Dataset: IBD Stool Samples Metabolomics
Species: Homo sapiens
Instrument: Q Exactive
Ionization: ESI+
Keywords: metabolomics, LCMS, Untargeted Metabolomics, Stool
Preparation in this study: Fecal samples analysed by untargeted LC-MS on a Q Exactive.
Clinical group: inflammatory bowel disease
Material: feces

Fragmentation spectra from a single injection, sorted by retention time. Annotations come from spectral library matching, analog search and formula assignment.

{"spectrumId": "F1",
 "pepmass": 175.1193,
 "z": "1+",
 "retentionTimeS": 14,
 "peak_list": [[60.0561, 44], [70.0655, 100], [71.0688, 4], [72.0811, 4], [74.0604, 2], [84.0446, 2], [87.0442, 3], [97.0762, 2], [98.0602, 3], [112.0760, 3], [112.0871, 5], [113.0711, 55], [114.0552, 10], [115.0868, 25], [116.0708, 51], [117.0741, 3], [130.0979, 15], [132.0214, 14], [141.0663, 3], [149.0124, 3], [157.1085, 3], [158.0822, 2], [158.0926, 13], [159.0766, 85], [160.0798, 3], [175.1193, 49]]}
Arginine, NC(N)=NCCCC(N)C(=O)O; C6H14N4O2, [M+H]+. No standard was run. Class: Carboxylic acids and derivatives.
Annotated peaks: 70.0655 = C4H8N+; 112.0871 = C5H10N3+ (CH5NO2 lost); 113.0711 = C5H9N2O+ (CH6N2O lost); 114.0552 = C5H8NO2+ (CH7N3 lost); 115.0868 = C5H11N2O+ (CH4N2O lost); 116.0708 = C5H10NO2+ (piece *CCCC(N)C(=O)O); 130.0979 = C5H12N3O+ (CH3NO lost); 158.0926 = C6H12N3O2+ (NH3 lost); 175.1193 = C6H15N4O2+ (precursor)
Ranked candidates for C6H14N4O2 [M+H]+: Arginine, NC(N)=NCCCC(N)C(=O)O: 0.92; not listed: 0.08

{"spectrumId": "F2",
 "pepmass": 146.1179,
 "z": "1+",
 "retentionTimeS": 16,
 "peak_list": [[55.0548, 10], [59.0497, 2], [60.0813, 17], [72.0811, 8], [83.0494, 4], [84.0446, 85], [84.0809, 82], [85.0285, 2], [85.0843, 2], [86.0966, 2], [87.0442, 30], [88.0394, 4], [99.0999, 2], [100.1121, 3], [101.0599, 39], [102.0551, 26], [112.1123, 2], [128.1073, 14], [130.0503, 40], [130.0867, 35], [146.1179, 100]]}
Composition C7H16NO2+; not identified further.
Annotated peaks: 55.0548 = C4H7+ (C3H9NO2 lost); 60.0813 = C3H10N+ (C4H6O2 lost); 72.0811 = C4H10N+ (C3H6O2 lost); 83.0494 = C5H7O+ (C2H9NO lost); 84.0446 = C4H6NO+ (C3H10O lost); 84.0809 = C5H10N+ (C2H6O2 lost); 87.0442 = C4H7O2+ (C3H9N lost); 88.0394 = C3H6NO2+ (C4H10 lost); 101.0599 = C5H9O2+ (C2H7N lost); 102.0551 = C4H8NO2+ (C3H8 lost); 128.1073 = C7H14NO+ (H2O lost); 130.0867 = C6H12NO2+ (CH4 lost); 146.1179 = C7H16NO2+ (precursor)

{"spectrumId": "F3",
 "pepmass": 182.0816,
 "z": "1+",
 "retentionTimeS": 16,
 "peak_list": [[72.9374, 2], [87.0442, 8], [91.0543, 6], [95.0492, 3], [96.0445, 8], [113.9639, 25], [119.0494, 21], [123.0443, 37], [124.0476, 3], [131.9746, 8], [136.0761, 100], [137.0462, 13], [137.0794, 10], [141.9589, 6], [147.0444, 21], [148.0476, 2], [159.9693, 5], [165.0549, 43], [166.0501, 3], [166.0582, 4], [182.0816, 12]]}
Level 3: C9H11NO3 | [M+H]+ | Tyrosine or isomer | NC(Cc1ccc(O)cc1)C(=O)O.
Annotated peaks: 91.0543 = C7H7+ (C2H5NO3 lost); 95.0492 = C6H7O+ (C3H5NO2 lost); 119.0494 = C8H7O+ (CH5NO2 lost); 123.0443 = C7H7O2+ (C2H5NO lost); 136.0761 = C8H10NO+ (CH2O2 lost); 147.0444 = C9H7O2+ (H2O + NH3 lost); 165.0549 = C9H9O3+ (NH3 lost); 182.0816 = C9H12NO3+ (precursor)

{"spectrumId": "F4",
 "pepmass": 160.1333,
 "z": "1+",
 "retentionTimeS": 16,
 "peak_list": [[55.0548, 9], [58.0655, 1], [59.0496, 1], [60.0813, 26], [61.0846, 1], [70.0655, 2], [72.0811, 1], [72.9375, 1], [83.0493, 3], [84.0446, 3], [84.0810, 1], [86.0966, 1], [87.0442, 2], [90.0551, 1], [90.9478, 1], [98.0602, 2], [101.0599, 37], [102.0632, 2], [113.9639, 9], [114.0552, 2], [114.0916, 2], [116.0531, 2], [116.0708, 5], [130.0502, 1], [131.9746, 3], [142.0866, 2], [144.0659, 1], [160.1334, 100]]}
Composition C8H18NO2+; not identified further.
Annotated peaks: 55.0548 = C4H7+; 60.0813 = C3H10N+; 70.0655 = C4H8N+ (C4H10O2 lost); 83.0493 = C5H7O+ (C3H11NO lost); 84.0446 = C4H6NO+ (C4H12O lost); 87.0442 = C4H7O2+ (C4H11N lost); 98.0602 = C5H8NO+ (C3H10O lost); 101.0599 = C5H9O2+ (C3H9N lost); 114.0916 = C6H12NO+ (C2H6O lost); 116.0708 = C5H10NO2+ (C3H8 lost); 160.1334 = C8H18NO2+ (precursor)

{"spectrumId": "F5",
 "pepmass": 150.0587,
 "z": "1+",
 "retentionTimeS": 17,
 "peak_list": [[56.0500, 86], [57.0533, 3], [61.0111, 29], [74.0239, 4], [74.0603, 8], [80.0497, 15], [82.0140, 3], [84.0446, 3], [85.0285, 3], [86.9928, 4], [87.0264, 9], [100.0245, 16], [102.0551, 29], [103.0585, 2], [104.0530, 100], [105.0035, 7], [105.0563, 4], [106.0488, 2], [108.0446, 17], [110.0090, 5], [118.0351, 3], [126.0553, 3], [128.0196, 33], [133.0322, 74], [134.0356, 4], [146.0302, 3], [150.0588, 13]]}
[M+H]+ of C5H11NO2S. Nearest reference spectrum Methionine, CSCCC(N)C(=O)O; the fit is partial, so an isomer is as likely.
Annotated peaks: 56.0500 = C3H6N+ (C2H6O2S lost); 61.0111 = C2H5S+ (C3H7NO2 lost); 74.0239 = C2H4NO2+ (C3H8S lost); 74.0603 = C3H8NO+ (C2H4OS lost); 84.0446 = C4H6NO+ (CH6OS lost); 85.0285 = C4H5O2+ (CH7NS lost); 87.0264 = C4H7S+ (CH5NO2 lost); 102.0551 = C4H8NO2+ (CH4S lost); 104.0530 = C4H10NS+ (CH2O2 lost); 133.0322 = C5H9O2S+ (NH3 lost); 150.0588 = C5H12NO2S+ (precursor)

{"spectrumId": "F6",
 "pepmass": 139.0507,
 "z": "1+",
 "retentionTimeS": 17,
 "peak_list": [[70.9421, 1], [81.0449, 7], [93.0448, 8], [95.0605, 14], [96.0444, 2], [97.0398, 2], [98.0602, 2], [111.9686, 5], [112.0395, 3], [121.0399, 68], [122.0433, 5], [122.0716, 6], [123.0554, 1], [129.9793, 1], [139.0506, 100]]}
Formula C6H6N2O2, ion [M+H]+. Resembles Urocanic acid (O=C(O)C=Cc1c[nH]cn1) but not peak for peak; possibly an isomer.
Annotated peaks: 93.0448 = C5H5N2+ (CH2O2 lost); 95.0605 = C5H7N2+ (CO2 lost); 97.0398 = C4H5N2O+ (C2H2O lost); 121.0399 = C6H5N2O+ (H2O lost); 139.0506 = C6H7N2O2+ (precursor)

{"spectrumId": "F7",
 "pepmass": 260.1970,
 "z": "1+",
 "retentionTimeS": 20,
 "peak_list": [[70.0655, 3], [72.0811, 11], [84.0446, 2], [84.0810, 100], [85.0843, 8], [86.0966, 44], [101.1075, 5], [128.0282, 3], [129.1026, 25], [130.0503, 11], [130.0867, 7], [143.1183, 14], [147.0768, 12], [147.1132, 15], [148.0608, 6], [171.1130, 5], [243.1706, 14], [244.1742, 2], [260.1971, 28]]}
Ion C12H26N3O3+, likely [M+H]+ of C12H25N3O3; structure open.
Annotated peaks: 72.0811 = C4H10N+; 84.0810 = C5H10N+; 86.0966 = C5H12N+; 101.1075 = C5H13N2+; 129.1026 = C6H13N2O+; 130.0503 = C5H8NO3+; 130.0867 = C6H12NO2+; 143.1183 = C7H15N2O+; 147.0768 = C5H11N2O3+; 147.1132 = C6H15N2O2+; 171.1130 = C8H15N2O2+ (C4H11NO lost); 243.1706 = C12H23N2O3+ (NH3 lost); 260.1971 = C12H26N3O3+ (precursor)
Ranked candidates for C12H25N3O3 [M+H]+: isoleucyl-lysine, CCC(C)C(N)C(=O)NC(CCCCN)C(=O)O: 0.17; leucyllysine, CC(C)CC(N)C(=O)NC(CCCCN)C(=O)O: 0.10; H-Lys-Leu-OH, CC(C)CC(NC(=O)C(N)CCCCN)C(=O)O: 0.04; Lysyl-Isoleucine, CCC(C)C(NC(=O)C(N)CCCCN)C(=O)O: 0.04; not listed: 0.65

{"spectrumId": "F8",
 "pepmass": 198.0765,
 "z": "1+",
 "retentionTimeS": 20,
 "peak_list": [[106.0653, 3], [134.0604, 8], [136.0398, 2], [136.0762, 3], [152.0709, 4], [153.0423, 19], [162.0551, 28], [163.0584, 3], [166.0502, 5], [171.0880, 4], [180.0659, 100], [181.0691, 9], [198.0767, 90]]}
Ion C9H12NO4+, likely [M+H]+ of C9H11NO4; structure open.
Annotated peaks: 134.0604 = C8H8NO+ (CH2O2 + H2O lost); 152.0709 = C8H10NO2+ (CH2O2 lost); 153.0423 = C7H7NO3+•; 162.0551 = C9H8NO2+ (2 H2O lost); 166.0502 = C8H8NO3+ (CH4O lost); 180.0659 = C9H10NO3+ (H2O lost); 198.0767 = C9H12NO4+ (precursor)
Ranked candidates for C9H11NO4 [M+H]+: O=C(O)c1ccc(O)c(NCCO)c1 (in silico): 0.20; 2-hydroxy-5-(2-hydroxyethylamino)benzoic acid, O=C(O)c1cc(NCCO)ccc1O: 0.05; not listed: 0.75

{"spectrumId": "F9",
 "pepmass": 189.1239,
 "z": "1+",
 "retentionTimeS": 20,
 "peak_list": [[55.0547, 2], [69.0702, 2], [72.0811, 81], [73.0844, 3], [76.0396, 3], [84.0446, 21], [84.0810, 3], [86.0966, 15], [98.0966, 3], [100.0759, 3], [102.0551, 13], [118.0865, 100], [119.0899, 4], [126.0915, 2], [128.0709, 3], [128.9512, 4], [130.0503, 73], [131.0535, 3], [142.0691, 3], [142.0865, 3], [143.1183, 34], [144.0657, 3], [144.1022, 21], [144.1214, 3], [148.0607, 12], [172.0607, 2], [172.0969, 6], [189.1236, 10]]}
Ion C8H17N2O3+, likely [M+H]+ of C8H16N2O3; structure open.
Annotated peaks: 72.0811 = C4H10N+; 84.0446 = C4H6NO+; 86.0966 = C5H12N+; 102.0551 = C4H8NO2+ (C4H9NO lost); 118.0865 = C5H12NO2+ (C3H5NO lost); 130.0503 = C5H8NO3+ (C3H9N lost); 143.1183 = C7H15N2O+ (CH2O2 lost); 144.1022 = C7H14NO2+ (CH3NO lost); 172.0969 = C8H14NO3+ (NH3 lost); 189.1236 = C8H17N2O3+ (precursor)
Ranked candidates for C8H16N2O3 [M+H]+: Ala-Val, CC(N)C(=O)NC(C(=O)O)C(C)C: 0.15; 2-(3-aminopropanoylamino)-3-methylbutanoic acid, CC(C)C(NC(=O)CCN)C(=O)O: 0.04; not listed: 0.81

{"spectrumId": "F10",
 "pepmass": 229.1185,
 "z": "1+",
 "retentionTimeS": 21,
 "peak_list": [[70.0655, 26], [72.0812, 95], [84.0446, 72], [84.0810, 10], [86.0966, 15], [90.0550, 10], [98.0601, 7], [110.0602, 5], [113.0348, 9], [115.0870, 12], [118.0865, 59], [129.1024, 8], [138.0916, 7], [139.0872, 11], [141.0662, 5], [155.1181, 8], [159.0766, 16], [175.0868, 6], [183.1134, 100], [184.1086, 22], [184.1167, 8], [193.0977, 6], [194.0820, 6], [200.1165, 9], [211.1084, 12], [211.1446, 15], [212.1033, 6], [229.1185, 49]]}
Composition C10H17N2O4+; not identified further. Class: Carboxylic acids and derivatives.
Annotated peaks: 70.0655 = C4H8N+; 72.0812 = C4H10N+; 84.0446 = C4H6NO+; 84.0810 = C5H10N+; 86.0966 = C5H12N+; 90.0550 = C3H8NO2+; 98.0601 = C5H8NO+; 110.0602 = C6H8NO+; 113.0348 = C4H5N2O2+; 115.0870 = C5H11N2O+; 118.0865 = C5H12NO2+; 129.1024 = C6H13N2O+; 138.0916 = C8H12NO+ (C2H5NO3 lost); 139.0872 = C7H11N2O+ (C3H6O3 lost); 141.0662 = C6H9N2O2+ (C4H8O2 lost); 155.1181 = C8H15N2O+ (C2H2O3 lost); 159.0766 = C6H11N2O3+ (C4H6O lost); 175.0868 = C10H11N2O+ (3 H2O lost); 183.1134 = C9H15N2O2+ (CH2O2 lost); 193.0977 = C10H13N2O2+ (2 H2O lost); 194.0820 = C10H12NO3+ (H2O + NH3 lost); 211.1084 = C10H15N2O3+ (H2O lost); 229.1185 = C10H17N2O4+ (precursor)

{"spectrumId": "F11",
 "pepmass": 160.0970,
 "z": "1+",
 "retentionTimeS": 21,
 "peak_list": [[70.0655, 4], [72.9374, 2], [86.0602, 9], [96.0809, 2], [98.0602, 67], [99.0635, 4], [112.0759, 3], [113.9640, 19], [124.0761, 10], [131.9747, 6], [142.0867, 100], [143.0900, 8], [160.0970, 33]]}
Composition C7H14NO3+; not identified further. Class: Pyrrolidines.
Annotated peaks: 86.0602 = C4H8NO+ (C3H6O2 lost); 98.0602 = C5H8NO+ (C2H6O2 lost); 124.0761 = C7H10NO+ (2 H2O lost); 142.0867 = C7H12NO2+ (H2O lost); 160.0970 = C7H14NO3+ (precursor)

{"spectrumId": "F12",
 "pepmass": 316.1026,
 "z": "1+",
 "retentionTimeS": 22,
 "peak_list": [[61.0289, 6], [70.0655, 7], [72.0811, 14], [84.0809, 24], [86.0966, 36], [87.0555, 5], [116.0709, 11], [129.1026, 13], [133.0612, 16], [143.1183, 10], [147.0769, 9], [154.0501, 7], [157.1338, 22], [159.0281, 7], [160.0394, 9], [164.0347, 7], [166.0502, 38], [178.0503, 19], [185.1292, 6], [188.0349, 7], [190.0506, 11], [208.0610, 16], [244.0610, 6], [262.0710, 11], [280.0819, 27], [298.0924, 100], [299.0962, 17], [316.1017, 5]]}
Ion C13H18NO8+, likely [M+H]+ of C13H17NO8; structure open.
Annotated peaks: 61.0289 = C2H5O2+; 70.0655 = C4H8N+; 72.0811 = C4H10N+; 84.0809 = C5H10N+; 86.0966 = C5H12N+; 116.0709 = C5H10NO2+; 154.0501 = C7H8NO3+; 160.0394 = C9H6NO2+; 164.0347 = C8H6NO3+; 166.0502 = C8H8NO3+; 178.0503 = C9H8NO3+; 188.0349 = C10H6NO3+; 190.0506 = C10H8NO3+; 208.0610 = C10H10NO4+; 244.0610 = C13H10NO4+ (H8O4 lost); 262.0710 = C13H12NO5+ (3 H2O lost); 280.0819 = C13H14NO6+ (2 H2O lost); 298.0924 = C13H16NO7+ (H2O lost); 316.1017 = C13H18NO8+ (precursor)

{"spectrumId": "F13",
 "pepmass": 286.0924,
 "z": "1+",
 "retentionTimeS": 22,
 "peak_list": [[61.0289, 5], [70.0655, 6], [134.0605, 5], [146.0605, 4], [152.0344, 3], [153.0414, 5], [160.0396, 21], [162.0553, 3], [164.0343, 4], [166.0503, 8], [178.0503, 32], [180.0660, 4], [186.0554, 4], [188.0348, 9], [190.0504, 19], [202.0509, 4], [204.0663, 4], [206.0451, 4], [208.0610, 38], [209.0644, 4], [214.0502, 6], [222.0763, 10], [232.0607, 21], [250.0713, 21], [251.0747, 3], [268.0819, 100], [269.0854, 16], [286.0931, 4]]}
Ion C12H16NO7+, likely [M+H]+ of C12H15NO7; structure open.
Annotated peaks: 61.0289 = C2H5O2+; 70.0655 = C4H8N+; 134.0605 = C8H8NO+; 146.0605 = C9H8NO+; 160.0396 = C9H6NO2+; 166.0503 = C8H8NO3+; 178.0503 = C9H8NO3+; 188.0348 = C10H6NO3+ (C2H10O4 lost); 190.0504 = C10H8NO3+ (C2H8O4 lost); 204.0663 = C11H10NO3+ (CH6O4 lost); 206.0451 = C10H8NO4+ (C2H8O3 lost); 208.0610 = C10H10NO4+ (C2H6O3 lost); 214.0502 = C12H8NO3+ (H8O4 lost); 222.0763 = C11H12NO4+ (CH2O2 + H2O lost); 232.0607 = C12H10NO4+ (3 H2O lost); 250.0713 = C12H12NO5+ (2 H2O lost); 268.0819 = C12H14NO6+ (H2O lost); 286.0931 = C12H16NO7+ (precursor)

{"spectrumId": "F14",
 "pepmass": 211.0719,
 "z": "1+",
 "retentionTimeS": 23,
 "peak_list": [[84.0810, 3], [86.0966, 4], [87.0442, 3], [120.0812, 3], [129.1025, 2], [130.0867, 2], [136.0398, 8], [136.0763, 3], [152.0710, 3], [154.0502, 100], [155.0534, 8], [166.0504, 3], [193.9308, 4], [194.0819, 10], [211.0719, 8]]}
Ion C9H11N2O4+, likely [M+H]+ of C9H10N2O4; structure open.
Annotated peaks: 136.0398 = C7H6NO2+ (C2H5NO2 lost); 154.0502 = C7H8NO3+ (C2H3NO lost); 211.0719 = C9H11N2O4+ (precursor)
Ranked candidates for C9H10N2O4 [M+H]+: 3-[(2-aminoacetyl)amino]-4-hydroxybenzoic acid, NCC(=O)Nc1cc(C(=O)O)ccc1O: 0.08; 5-[(2-aminoacetyl)amino]-2-hydroxybenzoic acid, NCC(=O)Nc1ccc(O)c(C(=O)O)c1: 0.03; not listed: 0.89

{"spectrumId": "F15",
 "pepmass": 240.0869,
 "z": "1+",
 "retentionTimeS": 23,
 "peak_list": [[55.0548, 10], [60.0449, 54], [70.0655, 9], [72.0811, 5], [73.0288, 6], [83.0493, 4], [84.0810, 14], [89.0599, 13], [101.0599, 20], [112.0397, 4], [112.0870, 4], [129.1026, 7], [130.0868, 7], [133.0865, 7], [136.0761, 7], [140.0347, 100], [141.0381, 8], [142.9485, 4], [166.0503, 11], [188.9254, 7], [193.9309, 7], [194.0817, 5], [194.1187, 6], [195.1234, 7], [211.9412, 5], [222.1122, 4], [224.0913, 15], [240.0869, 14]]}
Ion C11H14NO5+, likely [M+H]+ of C11H13NO5; structure open.
Annotated peaks: 55.0548 = C4H7+; 60.0449 = C2H6NO+; 70.0655 = C4H8N+; 72.0811 = C4H10N+; 73.0288 = C3H5O2+; 84.0810 = C5H10N+; 89.0599 = C4H9O2+; 101.0599 = C5H9O2+; 112.0397 = C5H6NO2+; 136.0761 = C8H10NO+; 140.0347 = C6H6NO3+; 166.0503 = C8H8NO3+ (C3H6O2 lost); 194.0817 = C10H12NO3+ (CH2O2 lost); 240.0869 = C11H14NO5+ (precursor)

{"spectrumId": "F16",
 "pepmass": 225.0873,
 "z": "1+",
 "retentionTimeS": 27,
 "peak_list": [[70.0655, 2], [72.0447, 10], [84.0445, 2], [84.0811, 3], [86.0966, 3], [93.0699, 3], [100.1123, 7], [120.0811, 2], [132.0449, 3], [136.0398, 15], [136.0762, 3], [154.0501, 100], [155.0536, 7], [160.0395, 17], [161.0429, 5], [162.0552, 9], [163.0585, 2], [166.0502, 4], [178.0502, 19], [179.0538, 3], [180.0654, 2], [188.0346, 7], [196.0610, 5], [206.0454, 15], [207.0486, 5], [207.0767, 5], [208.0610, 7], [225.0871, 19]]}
Ion C10H13N2O4+, likely [M+H]+ of C10H12N2O4; structure open. Class: Benzene and substituted derivatives.
Annotated peaks: 72.0447 = C3H6NO+; 136.0398 = C7H6NO2+ (C3H7NO2 lost); 154.0501 = C7H8NO3+ (C3H5NO lost); 160.0395 = C9H6NO2+ (CH7NO2 lost); 162.0552 = C9H8NO2+ (CH5NO2 lost); 178.0502 = C9H8NO3+ (CH5NO lost); 196.0610 = C9H10NO4+ (CH3N lost); 207.0767 = C10H11N2O3+ (H2O lost); 208.0610 = C10H10NO4+ (NH3 lost); 225.0871 = C10H13N2O4+ (precursor)
Ranked candidates for C10H12N2O4 [M+H]+: 3-(3-aminopropanoylamino)-4-hydroxybenzoic acid, NCCC(=O)Nc1cc(C(=O)O)ccc1O: 0.18; 5-(3-aminopropanoylamino)-2-hydroxybenzoic acid, NCCC(=O)Nc1ccc(O)c(C(=O)O)c1: 0.11; NCCC(=O)c1cc(O)c(O)cc1NC=O (in silico): 0.03; not listed: 0.68

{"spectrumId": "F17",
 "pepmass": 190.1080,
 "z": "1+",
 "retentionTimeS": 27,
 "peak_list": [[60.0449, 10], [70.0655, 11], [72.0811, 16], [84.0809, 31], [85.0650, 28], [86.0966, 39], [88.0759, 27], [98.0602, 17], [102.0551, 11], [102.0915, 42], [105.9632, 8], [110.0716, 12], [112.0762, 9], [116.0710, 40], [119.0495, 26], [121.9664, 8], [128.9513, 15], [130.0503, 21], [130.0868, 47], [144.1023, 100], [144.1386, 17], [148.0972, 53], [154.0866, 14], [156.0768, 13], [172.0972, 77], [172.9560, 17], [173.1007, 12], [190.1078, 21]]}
Composition C8H16NO4+; not identified further.
Annotated peaks: 60.0449 = C2H6NO+; 70.0655 = C4H8N+; 72.0811 = C4H10N+; 84.0809 = C5H10N+; 85.0650 = C5H9O+; 86.0966 = C5H12N+; 88.0759 = C4H10NO+; 98.0602 = C5H8NO+ (C3H8O3 lost); 102.0551 = C4H8NO2+ (C4H8O2 lost); 102.0915 = C5H12NO+ (C3H4O3 lost); 112.0762 = C6H10NO+ (C2H6O3 lost); 116.0710 = C5H10NO2+ (C3H6O2 lost); 119.0495 = C8H7O+ (H9NO3 lost); 130.0503 = C5H8NO3+ (C3H8O lost); 130.0868 = C6H12NO2+ (C2H4O2 lost); 144.1023 = C7H14NO2+ (CH2O2 lost); 148.0972 = C6H14NO3+ (C2H2O lost); 154.0866 = C8H12NO2+ (2 H2O lost); 172.0972 = C8H14NO3+ (H2O lost); 190.1078 = C8H16NO4+ (precursor)

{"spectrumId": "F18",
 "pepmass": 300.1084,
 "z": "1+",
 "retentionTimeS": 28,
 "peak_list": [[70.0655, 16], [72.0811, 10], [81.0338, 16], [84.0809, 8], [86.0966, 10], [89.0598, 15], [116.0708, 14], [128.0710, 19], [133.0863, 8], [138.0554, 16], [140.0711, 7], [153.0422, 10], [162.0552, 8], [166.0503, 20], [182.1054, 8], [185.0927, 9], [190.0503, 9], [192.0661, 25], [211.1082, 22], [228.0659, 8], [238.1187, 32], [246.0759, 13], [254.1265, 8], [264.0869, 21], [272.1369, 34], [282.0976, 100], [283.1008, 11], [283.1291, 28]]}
Ion C13H18NO7+, likely [M+H]+ of C13H17NO7; structure open.
Annotated peaks: 70.0655 = C4H8N+; 72.0811 = C4H10N+; 81.0338 = C5H5O+; 84.0809 = C5H10N+; 86.0966 = C5H12N+; 89.0598 = C4H9O2+; 116.0708 = C5H10NO2+; 128.0710 = C6H10NO2+; 133.0863 = C6H13O3+; 138.0554 = C7H8NO2+; 140.0711 = C7H10NO2+; 162.0552 = C9H8NO2+; 166.0503 = C8H8NO3+; 190.0503 = C10H8NO3+; 192.0661 = C10H10NO3+; 228.0659 = C13H10NO3+ (H8O4 lost); 246.0759 = C13H12NO4+ (3 H2O lost); 264.0869 = C13H14NO5+ (2 H2O lost); 282.0976 = C13H16NO6+ (H2O lost)
Ranked candidates for C13H17NO7 [M+H]+: 2-[(1,3-benzodioxol-5-ylamino)methyl]oxane-2,3,4,5-tetrol, OC1COC(O)(CNc2ccc3c(c2)OCO3)C(O)C1O: 0.09; O=CC(Nc1ccc(C(=O)O)cc1)C(O)C(O)C(O)CO (in silico): 0.08; O=C(O)c1ccc(NCC(=O)C(O)C(O)C(O)CO)cc1 (in silico): 0.03; not listed: 0.80

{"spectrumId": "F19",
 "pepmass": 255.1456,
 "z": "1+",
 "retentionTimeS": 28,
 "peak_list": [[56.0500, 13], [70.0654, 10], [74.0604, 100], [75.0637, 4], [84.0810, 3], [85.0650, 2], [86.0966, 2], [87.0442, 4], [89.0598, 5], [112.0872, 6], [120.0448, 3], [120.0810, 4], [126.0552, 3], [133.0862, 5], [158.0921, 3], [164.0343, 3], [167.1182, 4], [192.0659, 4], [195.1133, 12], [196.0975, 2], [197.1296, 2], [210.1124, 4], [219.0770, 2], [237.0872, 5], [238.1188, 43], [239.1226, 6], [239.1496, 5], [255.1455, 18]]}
Ion C11H19N4O3+, likely [M+NH4]+ of C11H15N3O3; structure open.
Annotated peaks: 56.0500 = C3H6N+; 70.0654 = C4H8N+; 74.0604 = C3H8NO+; 87.0442 = C4H7O2+; 112.0872 = C5H10N3+; 167.1182 = C9H15N2O+ (C2H4N2O2 lost); 195.1133 = C10H15N2O2+ (CH4N2O lost); 238.1188 = C11H16N3O3+ (NH3 lost); 255.1455 = C11H19N4O3+ (precursor)
Ranked candidates for C11H15N3O3 [M+NH4]+: CC(O)C(N)C(=O)Nc1ccc(C(N)=O)cc1 (in silico): 0.20; 4-[(2-amino-3-hydroxy-2-methylpropanoyl)amino]benzamide, CC(N)(CO)C(=O)Nc1ccc(C(N)=O)cc1: 0.03; not listed: 0.77

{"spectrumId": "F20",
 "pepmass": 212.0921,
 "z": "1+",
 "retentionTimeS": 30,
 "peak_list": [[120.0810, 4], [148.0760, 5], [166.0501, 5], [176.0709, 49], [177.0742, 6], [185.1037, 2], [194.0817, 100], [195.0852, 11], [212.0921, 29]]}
Composition C10H14NO4+; not identified further.
Annotated peaks: 148.0760 = C9H10NO+ (CH2O2 + H2O lost); 166.0501 = C8H8NO3+ (C2H6O lost); 176.0709 = C10H10NO2+ (2 H2O lost); 194.0817 = C10H12NO3+ (H2O lost); 212.0921 = C10H14NO4+ (precursor)

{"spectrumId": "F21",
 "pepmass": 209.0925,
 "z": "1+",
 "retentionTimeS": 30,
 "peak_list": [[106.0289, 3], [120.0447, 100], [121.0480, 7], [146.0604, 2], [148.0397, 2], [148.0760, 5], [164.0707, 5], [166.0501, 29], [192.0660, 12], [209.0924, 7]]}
Composition C10H13N2O3+; not identified further.
Annotated peaks: 120.0447 = C7H6NO+ (C3H7NO2 lost); 148.0760 = C9H10NO+ (CH3NO2 lost); 164.0707 = C9H10NO2+ (CH3NO lost); 166.0501 = C8H8NO3+ (C2H5N lost); 192.0660 = C10H10NO3+ (NH3 lost); 209.0924 = C10H13N2O3+ (precursor)
Ranked candidates for C10H12N2O3 [M+H]+: 2-[(4-aminobenzoyl)amino]propanoic acid, CC(NC(=O)c1ccc(N)cc1)C(=O)O: 0.08; 4-Aminobenzoyl-(beta)-alanine, Nc1ccc(C(=O)NCCC(=O)O)cc1: 0.08; not listed: 0.84

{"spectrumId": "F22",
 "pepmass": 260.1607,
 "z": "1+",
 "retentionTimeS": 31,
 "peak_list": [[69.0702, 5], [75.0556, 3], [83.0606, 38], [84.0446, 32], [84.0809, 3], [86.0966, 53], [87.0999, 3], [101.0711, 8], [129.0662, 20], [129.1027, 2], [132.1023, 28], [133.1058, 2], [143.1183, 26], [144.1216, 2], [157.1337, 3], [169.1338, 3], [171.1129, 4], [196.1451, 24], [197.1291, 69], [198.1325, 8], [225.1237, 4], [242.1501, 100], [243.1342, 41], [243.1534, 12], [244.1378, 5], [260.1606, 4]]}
Ion C11H22N3O4+, likely [M+H]+ of C11H21N3O4; structure open.
Annotated peaks: 69.0702 = C5H9+; 83.0606 = C4H7N2+; 84.0446 = C4H6NO+; 86.0966 = C5H12N+; 101.0711 = C4H9N2O+; 129.0662 = C5H9N2O2+; 132.1023 = C6H14NO2+; 143.1183 = C7H15N2O+; 171.1129 = C8H15N2O2+ (C3H7NO2 lost); 196.1451 = C10H18N3O+ (CH2O2 + H2O lost); 197.1291 = C10H17N2O2+ (CH5NO2 lost); 242.1501 = C11H20N3O3+ (H2O lost); 243.1342 = C11H19N2O4+ (NH3 lost); 260.1606 = C11H22N3O4+ (precursor)
Ranked candidates for C11H21N3O4 [M+H]+: Gln-Ile, CCC(C)C(NC(=O)C(N)CCC(N)=O)C(=O)O: 0.10; Gln-Leu, CC(C)CC(NC(=O)C(N)CCC(N)=O)C(=O)O: 0.06; not listed: 0.84
